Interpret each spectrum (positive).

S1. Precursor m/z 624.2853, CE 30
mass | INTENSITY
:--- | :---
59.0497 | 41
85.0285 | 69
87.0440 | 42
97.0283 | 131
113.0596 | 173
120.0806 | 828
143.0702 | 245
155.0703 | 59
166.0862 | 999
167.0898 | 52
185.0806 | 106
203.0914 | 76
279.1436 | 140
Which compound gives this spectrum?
Peaks explained: 166.0862 C9H12NO2+, 143.0702 C7H11O3+. The ion is best explained as C27H46NO15+. RT = 2.7 min

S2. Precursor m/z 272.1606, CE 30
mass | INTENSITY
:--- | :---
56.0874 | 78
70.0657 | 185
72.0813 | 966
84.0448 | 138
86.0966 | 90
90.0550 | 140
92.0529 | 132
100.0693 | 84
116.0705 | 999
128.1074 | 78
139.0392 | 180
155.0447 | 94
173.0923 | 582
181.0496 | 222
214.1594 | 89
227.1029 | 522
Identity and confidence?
Assigned ions: 173.0923 C7H13N2O3+, 116.0705 C5H10NO2+, 72.0813 C4H10N+. Likely formula C12H21N3O4 ([M+H]+, ion C12H22N3O4+). RT = 3.1 min

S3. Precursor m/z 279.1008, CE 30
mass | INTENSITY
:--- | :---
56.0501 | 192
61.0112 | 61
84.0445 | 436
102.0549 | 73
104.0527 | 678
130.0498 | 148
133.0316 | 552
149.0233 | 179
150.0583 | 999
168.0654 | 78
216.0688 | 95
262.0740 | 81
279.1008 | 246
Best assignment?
Main product ions: 150.0583 C5H12NO2S+, 133.0316 C5H9O2S+, 104.0527 C4H10NS+. Level 2: gamma-Glutamylmethionine | C10H18N2O5S | [M+H]+ | CSCCC(NC(=O)CCC(N)C(=O)O)C(=O)O. RT = 2.5 min

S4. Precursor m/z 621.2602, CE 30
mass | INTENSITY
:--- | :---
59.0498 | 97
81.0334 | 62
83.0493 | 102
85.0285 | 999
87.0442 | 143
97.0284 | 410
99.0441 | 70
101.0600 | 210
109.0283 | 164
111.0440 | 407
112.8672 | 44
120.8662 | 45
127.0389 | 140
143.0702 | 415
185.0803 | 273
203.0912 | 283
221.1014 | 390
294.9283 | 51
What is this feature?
Main product ions: 143.0702 C7H11O3+, 111.0440 C6H7O2+, 97.0284 C5H5O2+, 85.0285 C4H5O2+. Composition C24H45O18+; not identified further. Likely class: Organooxygen compounds. RT = 3.7 min

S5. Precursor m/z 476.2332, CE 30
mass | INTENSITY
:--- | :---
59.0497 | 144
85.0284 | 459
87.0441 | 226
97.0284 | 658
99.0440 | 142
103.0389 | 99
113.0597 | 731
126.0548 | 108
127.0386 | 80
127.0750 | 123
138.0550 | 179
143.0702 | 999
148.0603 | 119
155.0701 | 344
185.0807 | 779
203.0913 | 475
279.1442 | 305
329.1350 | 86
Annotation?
Likely formula C18H34O13 ([M+NH4]+, ion C18H38NO13+). RT = 2.4 min

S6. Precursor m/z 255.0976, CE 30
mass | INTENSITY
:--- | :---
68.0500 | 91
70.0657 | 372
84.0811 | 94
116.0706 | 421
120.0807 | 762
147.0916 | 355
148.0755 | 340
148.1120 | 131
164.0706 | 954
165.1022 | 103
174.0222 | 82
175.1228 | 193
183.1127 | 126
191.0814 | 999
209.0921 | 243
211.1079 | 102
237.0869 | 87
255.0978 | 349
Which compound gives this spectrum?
Main product ions: 191.0814 C10H11N2O2+, 164.0706 C9H10NO2+, 120.0807 C8H10N+, 116.0706 C5H10NO2+. Composition C11H15N2O5+; not identified further. Likely class: Carboxylic acids and derivatives. RT = 3.9 min

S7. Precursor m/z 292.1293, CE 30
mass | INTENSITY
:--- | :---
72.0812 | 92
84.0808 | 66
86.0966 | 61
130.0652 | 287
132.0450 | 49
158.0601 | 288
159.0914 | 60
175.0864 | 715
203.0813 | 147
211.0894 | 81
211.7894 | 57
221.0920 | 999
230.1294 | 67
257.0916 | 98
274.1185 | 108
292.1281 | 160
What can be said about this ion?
Main product ions: 221.0920 C11H13N2O3+, 175.0864 C10H11N2O+, 158.0601 C10H8NO+. Tentative composition C14H18N3O4+. RT = 4.0 min.
Possible structures for C14H17N3O4 [M+H]+ (probability): CC(N)C(=O)NC(CC1C(=O)Nc2ccccc21)C(=O)O (in silico), p=15%; none of these, p=85%

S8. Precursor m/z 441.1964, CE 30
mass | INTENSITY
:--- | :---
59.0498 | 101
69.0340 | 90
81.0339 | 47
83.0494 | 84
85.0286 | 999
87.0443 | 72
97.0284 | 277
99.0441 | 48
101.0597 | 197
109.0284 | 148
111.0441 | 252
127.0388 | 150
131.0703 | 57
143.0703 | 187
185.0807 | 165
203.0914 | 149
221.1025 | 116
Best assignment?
Fragment formulas: 111.0441 C6H7O2+, 101.0597 C5H9O2+, 97.0284 C5H5O2+, 85.0286 C4H5O2+. Composition C18H33O12+; not identified further. RT = 3.9 min

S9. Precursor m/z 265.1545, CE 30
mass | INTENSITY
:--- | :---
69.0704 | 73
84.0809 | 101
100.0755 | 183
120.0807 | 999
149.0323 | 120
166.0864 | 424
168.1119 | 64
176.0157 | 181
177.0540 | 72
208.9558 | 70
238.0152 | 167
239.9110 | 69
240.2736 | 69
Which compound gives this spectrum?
Main product ions: 166.0864 C9H12NO2+, 120.0807 C8H10N+, 100.0755 C5H10NO+. Likely formula C14H20N2O3 ([M+H]+, ion C14H21N2O3+). Likely class: Carboxylic acids and derivatives. RT = 2.5 min.
Possible structures for C14H20N2O3 [M+H]+ (probability): 2-(4-aminopentanoylamino)-3-phenylpropanoic acid, CC(N)CCC(=O)NC(Cc1ccccc1)C(=O)O, p=14%; 2-(5-aminopentanoylamino)-3-phenylpropanoic acid, NCCCCC(=O)NC(Cc1ccccc1)C(=O)O, p=14%; 2-[(4-amino-2-methylbutanoyl)amino]-3-phenylpropanoic acid, CC(CCN)C(=O)NC(Cc1ccccc1)C(=O)O, p=4%; none of these, p=68%

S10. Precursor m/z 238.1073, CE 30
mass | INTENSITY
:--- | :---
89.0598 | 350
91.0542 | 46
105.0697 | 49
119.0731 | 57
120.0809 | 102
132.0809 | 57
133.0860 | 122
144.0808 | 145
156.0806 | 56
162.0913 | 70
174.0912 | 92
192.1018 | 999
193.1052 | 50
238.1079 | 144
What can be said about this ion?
Main product ions: 192.1018 C11H14NO2+, 144.0808 C10H10N+. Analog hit: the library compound | O=C(O)C(Cc1ccccc1)NCC(O)CO | [M+H]+ | delta -2.0157 | -H2. So [M+H]+ of C12H15NO4. The formula is firmer than the structure. RT = 2.7 min

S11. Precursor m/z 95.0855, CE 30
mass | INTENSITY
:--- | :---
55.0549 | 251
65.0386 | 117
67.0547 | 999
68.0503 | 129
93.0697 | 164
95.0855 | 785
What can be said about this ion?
Peaks explained: 67.0547 C5H7+, 65.0386 C5H5+, 55.0549 C4H7+. Composition C7H11+; not identified further. Possibly formed in the source. RT = 3.3 min

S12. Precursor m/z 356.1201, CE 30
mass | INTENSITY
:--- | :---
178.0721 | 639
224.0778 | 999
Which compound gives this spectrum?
Fragments: 224.0778 C8H10N5O3+, 178.0721 C7H8N5O+. Likely formula C13H17N5O7 ([M+H]+, ion C13H18N5O7+). Likely class: Purine nucleosides. RT = 4.0 min.
Possible structures for C13H17N5O7 [M+H]+ (probability): CC(Nc1nc(O)c2ncn(C3OC(CO)C(O)C3O)c2n1)C(=O)O, p=24%; O=C(O)CCNc1nc2c(ncn2C2OC(CO)C(O)C2O)c(=O)[nH]1, p=4%; CC(=O)C(O)Nc1nc2c(ncn2C2OC(CO)C(O)C2O)c(=O)[nH]1 (in silico), p=4%; none of these, p=68%

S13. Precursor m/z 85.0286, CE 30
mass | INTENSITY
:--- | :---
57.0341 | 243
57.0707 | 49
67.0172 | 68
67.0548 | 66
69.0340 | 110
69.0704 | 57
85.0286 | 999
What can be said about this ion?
Composition C4H5O2+; not identified further. Possibly formed in the source. RT = 4.1 min

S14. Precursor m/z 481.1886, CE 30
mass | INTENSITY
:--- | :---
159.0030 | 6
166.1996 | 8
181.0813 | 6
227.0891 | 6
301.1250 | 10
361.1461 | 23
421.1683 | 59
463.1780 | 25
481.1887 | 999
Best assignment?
Main product ions: 463.1780 C18H32NaO12+, 361.1461 C14H26NaO9+, 301.1250 C12H22NaO7+. Likely formula C18H34O13 ([M+Na]+, ion C18H34NaO13+). RT = 2.5 min

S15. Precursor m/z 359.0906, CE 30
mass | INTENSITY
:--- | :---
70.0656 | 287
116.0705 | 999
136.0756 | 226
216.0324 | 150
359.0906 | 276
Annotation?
Likely formula C14H18N2O7S ([M+H]+, ion C14H19N2O7S+). Likely class: Carboxylic acids and derivatives. RT = 3.9 min.
Possible structures for C14H18N2O7S [M+H]+ (probability): NC(Cc1ccc(OS(=O)(=O)O)cc1)C(=O)N1CCCC1C(=O)O (in silico), p=21%; none of these, p=79%

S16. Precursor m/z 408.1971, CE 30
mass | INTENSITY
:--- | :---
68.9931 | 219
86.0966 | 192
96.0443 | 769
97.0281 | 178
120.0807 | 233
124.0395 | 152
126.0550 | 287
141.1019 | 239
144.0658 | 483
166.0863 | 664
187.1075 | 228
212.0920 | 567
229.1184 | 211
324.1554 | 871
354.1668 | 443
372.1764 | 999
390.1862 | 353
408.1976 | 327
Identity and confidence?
Fragment formulas: 372.1764 C16H26N3O7+, 324.1554 C15H22N3O5+, 166.0863 C9H12NO2+, 96.0443 C5H6NO+. Likely formula C16H29N3O9 ([M+H]+, ion C16H30N3O9+). RT = 2.7 min

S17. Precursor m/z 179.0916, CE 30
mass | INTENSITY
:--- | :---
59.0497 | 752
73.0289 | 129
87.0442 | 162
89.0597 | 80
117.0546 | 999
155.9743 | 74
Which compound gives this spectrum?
Peaks explained: 117.0546 C5H9O3+, 87.0442 C4H7O2+, 73.0289 C3H5O2+, 59.0497 C3H7O+. Likely formula C7H14O5 ([M+H]+, ion C7H15O5+). RT = 4.1 min.
Possible structures for C7H14O5 [M+H]+ (probability): 2-(2-hydroxyethoxy)ethyl 2-methoxyacetate, COCC(=O)OCCOCCO, p=7%; methyl 2-[2-(2-hydroxyethoxy)ethoxy]acetate, COC(=O)COCCOCCO, p=6%; none of these, p=87%

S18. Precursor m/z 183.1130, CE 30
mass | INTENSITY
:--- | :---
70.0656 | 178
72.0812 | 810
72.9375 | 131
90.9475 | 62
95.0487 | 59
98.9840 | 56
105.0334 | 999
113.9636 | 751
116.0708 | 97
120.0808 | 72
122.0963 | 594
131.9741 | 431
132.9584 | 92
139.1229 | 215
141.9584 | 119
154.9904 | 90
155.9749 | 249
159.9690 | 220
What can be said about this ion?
Composition C9H15N2O2+; not identified further. Possibly formed in the source. RT = 2.6 min

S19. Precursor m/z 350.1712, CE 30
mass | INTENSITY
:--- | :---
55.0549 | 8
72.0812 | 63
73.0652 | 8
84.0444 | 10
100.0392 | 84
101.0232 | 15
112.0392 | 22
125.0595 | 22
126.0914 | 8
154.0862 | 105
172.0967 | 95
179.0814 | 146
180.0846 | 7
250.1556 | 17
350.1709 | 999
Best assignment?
Peaks explained: 179.0814 C9H11N2O2+, 172.0967 C8H14NO3+, 154.0862 C8H12NO2+, 100.0392 C4H6NO2+. Likely formula C17H23N3O5 ([M+H]+, ion C17H24N3O5+). RT = 3.7 min

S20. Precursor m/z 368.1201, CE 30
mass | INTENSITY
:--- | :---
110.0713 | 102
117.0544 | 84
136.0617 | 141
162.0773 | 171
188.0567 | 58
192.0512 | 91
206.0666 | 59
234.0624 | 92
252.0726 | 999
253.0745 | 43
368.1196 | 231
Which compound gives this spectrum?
Fragment formulas: 252.0726 C9H10N5O4+, 162.0773 C7H8N5+, 136.0617 C5H6N5+, 110.0713 C5H8N3+. Likely formula C14H17N5O7 ([M+H]+, ion C14H18N5O7+). Likely class: Purine nucleosides. RT = 4.1 min.
Possible structures for C14H17N5O7 [M+H]+ (probability): O=C(O)CC(Nc1ncnc2c1ncn2C1CC(O)C(CO)O1)C(=O)O (in silico), p=21%; none of these, p=79%

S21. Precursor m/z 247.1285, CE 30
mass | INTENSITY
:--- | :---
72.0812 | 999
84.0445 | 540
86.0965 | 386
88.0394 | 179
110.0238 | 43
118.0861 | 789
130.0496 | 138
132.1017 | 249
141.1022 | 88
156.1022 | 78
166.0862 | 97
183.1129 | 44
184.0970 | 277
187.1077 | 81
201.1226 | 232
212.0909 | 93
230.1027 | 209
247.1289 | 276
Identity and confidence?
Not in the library, but it fragments like gamma-Glutamylleucine (CC(C)CC(NC(=O)CCC(N)C(=O)O)C(=O)O) offset by -14.0157 = -CH2. Ion C10H19N2O5+, neutral C10H18N2O5. The scaffold is a hypothesis. RT = 2.4 min

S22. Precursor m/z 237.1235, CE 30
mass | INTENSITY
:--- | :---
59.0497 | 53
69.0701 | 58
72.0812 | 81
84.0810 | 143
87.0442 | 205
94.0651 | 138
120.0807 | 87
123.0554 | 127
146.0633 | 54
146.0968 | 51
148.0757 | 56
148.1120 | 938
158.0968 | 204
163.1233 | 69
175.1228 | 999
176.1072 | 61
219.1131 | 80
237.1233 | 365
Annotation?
Unknown. RT = 4.0 min

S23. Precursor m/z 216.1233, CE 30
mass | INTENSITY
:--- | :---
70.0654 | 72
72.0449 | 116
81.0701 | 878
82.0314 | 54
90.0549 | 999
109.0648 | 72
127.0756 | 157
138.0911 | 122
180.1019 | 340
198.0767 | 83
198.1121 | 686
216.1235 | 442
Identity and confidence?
Assigned ions: 198.1121 C10H16NO3+, 180.1019 C10H14NO2+, 138.0911 C8H12NO+, 127.0756 C7H11O2+, 90.0549 C3H8NO2+, 81.0701 C6H9+. Likely formula C10H17NO4 ([M+H]+, ion C10H18NO4+). RT = 3.8 min

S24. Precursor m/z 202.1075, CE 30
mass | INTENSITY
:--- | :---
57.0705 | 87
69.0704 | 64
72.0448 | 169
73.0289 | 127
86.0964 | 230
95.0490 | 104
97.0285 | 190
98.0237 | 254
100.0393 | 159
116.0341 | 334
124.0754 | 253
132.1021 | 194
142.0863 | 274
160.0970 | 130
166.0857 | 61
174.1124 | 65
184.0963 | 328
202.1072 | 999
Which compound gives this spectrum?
Neutral losses: H2O (water) to 184.0963. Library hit: pantothenic acid; C9H17NO5; [M+H-H2O]+; CC(C)(CO)C(O)C(=O)NCCC(=O)O. RT = 3.4 min

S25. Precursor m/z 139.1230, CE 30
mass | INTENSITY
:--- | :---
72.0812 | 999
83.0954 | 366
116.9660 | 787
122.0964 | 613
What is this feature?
Fragment formulas: 122.0964 C8H12N+, 72.0812 C4H10N+. Composition C8H15N2+; not identified further. RT = 2.7 min.
Possible structures for C8H14N2 [M+H]+ (probability): 4-pyrrol-1-ylbutan-1-amine, NCCCCn1cccc1, p=17%; none of these, p=83%

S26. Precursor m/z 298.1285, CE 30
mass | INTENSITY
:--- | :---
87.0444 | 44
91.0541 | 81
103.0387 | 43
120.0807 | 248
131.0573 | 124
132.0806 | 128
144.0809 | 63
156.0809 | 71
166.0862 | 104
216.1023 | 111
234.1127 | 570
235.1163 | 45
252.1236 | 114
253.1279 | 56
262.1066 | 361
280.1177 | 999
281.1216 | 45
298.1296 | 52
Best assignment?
Fragment formulas: 280.1177 C14H18NO5+, 234.1127 C13H16NO3+. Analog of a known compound (O=CC(NC(Cc1ccccc1)C(=O)O)C(O)C(O)C(O)CO); mass difference -30.0106, -CH2O. Formula C14H19NO6, [M+H]+. Treat the relationship as a lead only. RT = 3.3 min

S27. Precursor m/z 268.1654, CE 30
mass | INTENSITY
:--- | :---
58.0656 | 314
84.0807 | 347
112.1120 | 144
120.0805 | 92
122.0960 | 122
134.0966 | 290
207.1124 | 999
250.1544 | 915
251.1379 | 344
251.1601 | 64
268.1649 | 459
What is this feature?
Main product ions: 251.1379 C13H19N2O3+, 250.1544 C13H20N3O2+, 207.1124 C11H15N2O2+, 134.0966 C9H12N+, 84.0807 C5H10N+, 58.0656 C3H8N+. Composition C13H22N3O3+; not identified further. RT = 3.0 min

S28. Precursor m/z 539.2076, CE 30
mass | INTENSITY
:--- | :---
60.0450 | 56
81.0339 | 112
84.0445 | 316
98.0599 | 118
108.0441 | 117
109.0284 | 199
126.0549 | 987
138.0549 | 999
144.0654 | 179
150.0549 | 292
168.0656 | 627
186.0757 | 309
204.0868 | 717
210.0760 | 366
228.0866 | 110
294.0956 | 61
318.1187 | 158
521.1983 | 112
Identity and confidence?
Diagnostic: 204.0868 HexNAc oxonium. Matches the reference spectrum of (NAG)(DAM)-None. Formula C21H34N2O14, ion [M+H]+, structure CC(=O)NC1C(OC2C(COC(C)=O)OC(O)C(NC(C)=O)C2OC(C)C(=O)O)OC(CO)C(O)C1O. RT = 2.2 min

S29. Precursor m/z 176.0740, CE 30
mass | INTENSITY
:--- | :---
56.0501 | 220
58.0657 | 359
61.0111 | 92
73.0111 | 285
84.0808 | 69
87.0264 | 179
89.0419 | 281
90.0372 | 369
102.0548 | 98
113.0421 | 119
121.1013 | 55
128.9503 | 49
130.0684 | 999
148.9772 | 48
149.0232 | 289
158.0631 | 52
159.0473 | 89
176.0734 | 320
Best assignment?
Peaks explained: 130.0684 C6H12NS+, 90.0372 C3H8NS+, 89.0419 C4H9S+, 73.0111 C3H5S+, 58.0657 C3H8N+, 56.0501 C3H6N+. Likely formula C7H13NO2S ([M+H]+, ion C7H14NO2S+). Likely class: Carboxylic acids and derivatives. RT = 4.0 min.
Possible structures for C7H13NO2S [M+H]+ (probability): 2,2-dimethyl-1,3-thiazinane-4-carboxylic acid, CC1(C)NC(C(=O)O)CCS1, p=46%; 2-ethyl-1,3-thiazinane-4-carboxylic acid, CCC1NC(C(=O)O)CCS1, p=11%; none of these, p=43%

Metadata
MS platform: Thermo Scientific Q Exactive Plus
Repository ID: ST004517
